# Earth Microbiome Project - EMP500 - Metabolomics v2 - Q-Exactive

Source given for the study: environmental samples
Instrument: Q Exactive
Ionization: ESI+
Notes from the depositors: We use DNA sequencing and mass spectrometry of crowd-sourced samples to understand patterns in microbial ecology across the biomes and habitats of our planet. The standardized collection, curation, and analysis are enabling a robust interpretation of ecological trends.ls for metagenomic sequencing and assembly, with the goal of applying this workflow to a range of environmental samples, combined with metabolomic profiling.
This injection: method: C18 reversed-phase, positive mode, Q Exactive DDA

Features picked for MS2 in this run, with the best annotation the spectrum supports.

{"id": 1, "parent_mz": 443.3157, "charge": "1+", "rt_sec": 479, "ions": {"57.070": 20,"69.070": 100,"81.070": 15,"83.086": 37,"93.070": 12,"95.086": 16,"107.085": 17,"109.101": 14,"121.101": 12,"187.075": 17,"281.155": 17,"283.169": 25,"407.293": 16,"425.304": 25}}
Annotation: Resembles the [M+H]+ spectrum of Ergosterol peroxide (CC(C)C(C)C=CC(C)C1CCC2C1(C)CCC1C23C=CC2(CC(O)CCC12C)OO3, m/z 429.3363); the precursor differs by +O -H2. So [M+H]+ of C28H42O4. The link is tentative.
Peak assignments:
57.070 = C4H9+
69.070 = C5H9+
81.070 = C6H9+
83.086 = C6H11+
93.070 = C7H9+
95.086 = C7H11+
107.085 = C8H11+
109.101 = C8H13+
187.075 = C12H11O2+
283.169 = C19H23O2+

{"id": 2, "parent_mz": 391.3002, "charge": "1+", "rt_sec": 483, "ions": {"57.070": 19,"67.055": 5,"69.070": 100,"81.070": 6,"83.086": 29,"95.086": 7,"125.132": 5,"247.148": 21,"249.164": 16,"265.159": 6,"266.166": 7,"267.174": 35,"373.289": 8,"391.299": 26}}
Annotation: Composition C28H39O+; not identified further.
Peak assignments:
57.070 = C4H9+
67.055 = C5H7+
69.070 = C5H9+
81.070 = C6H9+
83.086 = C6H11+
95.086 = C7H11+
125.132 = C9H17+
247.148 = C19H19+
249.164 = C19H21+
265.159 = C19H21O+
267.174 = C19H23O+
373.289 = C28H37+ (H2O lost)
391.299 = C28H39O+ precursor

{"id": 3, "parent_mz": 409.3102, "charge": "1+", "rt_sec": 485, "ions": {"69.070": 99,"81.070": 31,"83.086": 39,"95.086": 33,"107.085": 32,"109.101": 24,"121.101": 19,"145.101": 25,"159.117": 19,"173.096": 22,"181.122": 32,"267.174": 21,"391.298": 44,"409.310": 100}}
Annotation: Composition C28H41O2+; not identified further.
Peak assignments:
69.070 = C5H9+
81.070 = C6H9+
83.086 = C6H11+
95.086 = C7H11+
107.085 = C8H11+
109.101 = C8H13+
159.117 = C12H15+
173.096 = C12H13O+
181.122 = C11H17O2+
267.174 = C19H23O+
391.298 = C28H39O+ (H2O lost)
409.310 = C28H41O2+ precursor

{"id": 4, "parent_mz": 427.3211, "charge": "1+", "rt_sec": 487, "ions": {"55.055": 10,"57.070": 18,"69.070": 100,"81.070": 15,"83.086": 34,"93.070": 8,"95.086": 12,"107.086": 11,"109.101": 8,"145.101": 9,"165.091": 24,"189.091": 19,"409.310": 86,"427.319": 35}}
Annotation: Ion C28H43O3+, likely [M+H]+ of C28H42O3; structure open.
Chance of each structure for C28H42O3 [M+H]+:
5,8-Epidioxyergosta-6,9(11),22-trien-3-ol, CC(C)C(C)C=CC(C)C1CCC2C34C=CC5(CC(O)CCC5(C)C3=CCC12C)OO4: 7%
CC(C)C(C)C=CC(C)C1CCC2C3C(=O)C4OC45CC(O)CCC5(C)C3=CCC12C: 6%
none of these: 87%
Peak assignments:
55.055 = C4H7+
57.070 = C4H9+
69.070 = C5H9+
81.070 = C6H9+
83.086 = C6H11+
93.070 = C7H9+
95.086 = C7H11+
107.086 = C8H11+
109.101 = C8H13+
165.091 = C10H13O2+
189.091 = C12H13O2+
409.310 = C28H41O2+ (H2O lost)
427.319 = C28H43O3+ precursor

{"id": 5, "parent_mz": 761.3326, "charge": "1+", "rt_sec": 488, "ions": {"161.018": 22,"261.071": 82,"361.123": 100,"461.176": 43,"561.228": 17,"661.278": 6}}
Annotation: Unknown.
